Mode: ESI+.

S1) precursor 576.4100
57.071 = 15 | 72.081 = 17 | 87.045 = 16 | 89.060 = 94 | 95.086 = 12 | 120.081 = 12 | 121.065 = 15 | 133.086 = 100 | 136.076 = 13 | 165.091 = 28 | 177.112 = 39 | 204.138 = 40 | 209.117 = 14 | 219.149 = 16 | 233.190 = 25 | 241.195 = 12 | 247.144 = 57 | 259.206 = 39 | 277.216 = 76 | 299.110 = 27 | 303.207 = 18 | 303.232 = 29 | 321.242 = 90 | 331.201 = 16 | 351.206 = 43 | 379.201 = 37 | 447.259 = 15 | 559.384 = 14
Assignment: The ion is C30H58NO9+. Estimated probability 0.99. It comes off at 48.1 min.
Peaks: 559.384 C30H55O9+ (loss of NH3) | 447.259 C22H39O9+ | 303.232 C20H31O2+ | 277.216 C18H29O2+ | 259.206 C18H27O+ | 241.195 C18H25+ | 233.190 C16H25O+ | 209.117 C12H17O3+ | 204.138 C13H18NO+ | 177.112 C8H17O4+ | 165.091 C10H13O2+ | 133.086 C6H13O3+ | 121.065 C8H9O+ | 95.086 C7H11+ | 89.060 C4H9O2+ | 87.045 C4H7O2+ | 57.071 C4H9+

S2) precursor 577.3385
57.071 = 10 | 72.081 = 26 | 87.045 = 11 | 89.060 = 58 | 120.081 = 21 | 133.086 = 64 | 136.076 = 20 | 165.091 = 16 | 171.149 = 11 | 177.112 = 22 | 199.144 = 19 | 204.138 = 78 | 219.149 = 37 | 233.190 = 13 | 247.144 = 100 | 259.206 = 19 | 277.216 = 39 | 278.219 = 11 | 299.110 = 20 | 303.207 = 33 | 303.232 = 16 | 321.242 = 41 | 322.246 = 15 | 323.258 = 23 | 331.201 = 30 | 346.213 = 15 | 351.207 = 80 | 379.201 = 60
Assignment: Likely formula C33H44N4O5 ([M+H]+, ion C33H45N4O5+). Class: Carboxylic acids and derivatives. Estimated probability 0.96. It comes off at 48.1 min.
Peaks: 379.201 C23H27N2O3+ | 351.207 C22H27N2O2+ | 346.213 C19H28N3O3+ | 331.201 C19H27N2O3+ | 323.258 C20H35O3+ | 303.232 C20H31O2+ | 303.207 C18H27N2O2+ | 277.216 C18H29O2+ | 259.206 C18H27O+ | 247.144 C14H19N2O2+ | 233.190 C16H25O+ | 219.149 C13H19N2O+ | 204.138 C13H18NO+ | 199.144 C10H19N2O2+ | 171.149 C9H19N2O+ | 165.091 C10H13O2+ | 136.076 C8H10NO+ | 120.081 C8H10N+ | 87.045 C4H7O2+ | 72.081 C4H10N+ | 57.071 C4H9+
Possible structures for C33H44N4O5 [M+H]+ (probability): CC(C)=CCOc1ccc(CC2NC(=O)C(C(C)C)NC(=O)C(C(C)C)NC(=O)C(Cc3ccccc3)NC2=O)cc1 (in silico) (0.10) | CC(C)=CCOc1ccc(CC2NC(=O)C(Cc3ccccc3)NC(=O)C(C(C)C)NC(=O)C(C(C)C)NC2=O)cc1 (in silico) (0.04) | other (0.86)

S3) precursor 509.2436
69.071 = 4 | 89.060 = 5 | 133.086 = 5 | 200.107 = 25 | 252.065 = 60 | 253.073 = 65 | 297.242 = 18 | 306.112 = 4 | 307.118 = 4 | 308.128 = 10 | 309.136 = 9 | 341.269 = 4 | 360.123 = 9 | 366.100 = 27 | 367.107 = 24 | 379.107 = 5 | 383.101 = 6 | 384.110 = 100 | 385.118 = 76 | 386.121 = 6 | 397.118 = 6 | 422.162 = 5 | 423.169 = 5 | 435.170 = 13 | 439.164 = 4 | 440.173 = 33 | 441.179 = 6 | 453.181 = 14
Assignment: Likely formula C32H32N2O4 ([M+H]+, ion C32H33N2O4+). Estimated probability 0.98. It comes off at 48.0 min.
Peaks: 453.181 C28H25N2O4+ (loss of C4H8) | 440.173 C27H24N2O4+• | 435.170 C28H23N2O3+ (loss of C4H10O) | 397.118 C24H17N2O4+ | 384.110 C23H16N2O4+• | 367.107 C23H15N2O3+ | 366.100 C23H14N2O3+• | 360.123 C22H18NO4+ | 306.112 C19H16NO3+ | 253.073 C15H11NO3+• | 252.065 C15H10NO3+ | 200.107 C13H14NO+ | 69.071 C5H9+

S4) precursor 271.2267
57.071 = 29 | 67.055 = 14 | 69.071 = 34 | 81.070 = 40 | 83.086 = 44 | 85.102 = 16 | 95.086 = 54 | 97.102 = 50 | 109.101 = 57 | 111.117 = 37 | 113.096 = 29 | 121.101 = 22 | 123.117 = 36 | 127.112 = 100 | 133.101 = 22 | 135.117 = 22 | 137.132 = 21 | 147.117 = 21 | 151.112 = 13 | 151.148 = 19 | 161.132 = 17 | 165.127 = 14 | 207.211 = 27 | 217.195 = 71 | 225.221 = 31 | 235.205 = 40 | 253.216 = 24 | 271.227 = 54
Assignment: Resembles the [M+H-H2O]+ spectrum of 9,10-Dihydroxystearic acid (CCCCCCCCC(O)C(O)CCCCCCCC(=O)O, m/z 299.2581); the precursor differs by -C2H4. 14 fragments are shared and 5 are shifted. Ion formula C16H31O3+. The link is tentative. It comes off at 48.2 min.
Peaks: 271.227 precursor | 235.205 C16H27O+ (loss of 2 H2O) | 225.221 C15H29O+ (loss of CH2O2) | 217.195 C16H25+ (loss of 3 H2O) | 147.117 C11H15+ | 133.101 C10H13+ | 127.112 C8H15O+ | 123.117 C9H15+ | 113.096 C7H13O+ | 111.117 C8H15+ | 109.101 C8H13+ | 97.102 C7H13+ | 95.086 C7H11+ | 85.102 C6H13+ | 83.086 C6H11+ | 81.070 C6H9+ | 69.071 C5H9+ | 67.055 C5H7+ | 57.071 C4H9+

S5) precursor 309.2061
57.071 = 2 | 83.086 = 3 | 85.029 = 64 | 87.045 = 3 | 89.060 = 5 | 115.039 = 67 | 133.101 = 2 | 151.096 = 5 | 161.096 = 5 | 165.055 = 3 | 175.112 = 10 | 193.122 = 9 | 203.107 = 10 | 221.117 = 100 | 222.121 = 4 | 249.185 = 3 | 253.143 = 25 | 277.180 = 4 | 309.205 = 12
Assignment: The ion is C18H29O4+. Estimated probability 0.97. It comes off at 47.6 min.
Peaks: 309.205 precursor | 253.143 C14H21O4+ (loss of C4H8) | 221.117 C13H17O3+ (loss of C5H12O) | 193.122 C12H17O2+ | 175.112 C12H15O+ | 161.096 C11H13O+ | 151.096 C6H15O4+ | 115.039 C5H7O3+ | 85.029 C4H5O2+

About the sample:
Sample origin: Aspergillus nidulans
Instrument: Q Exactive
Preparation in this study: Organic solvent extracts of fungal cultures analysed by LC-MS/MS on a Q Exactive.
Sample: genotype: wild type; extract: organic solvent extract; strain: FGSC A4
Study: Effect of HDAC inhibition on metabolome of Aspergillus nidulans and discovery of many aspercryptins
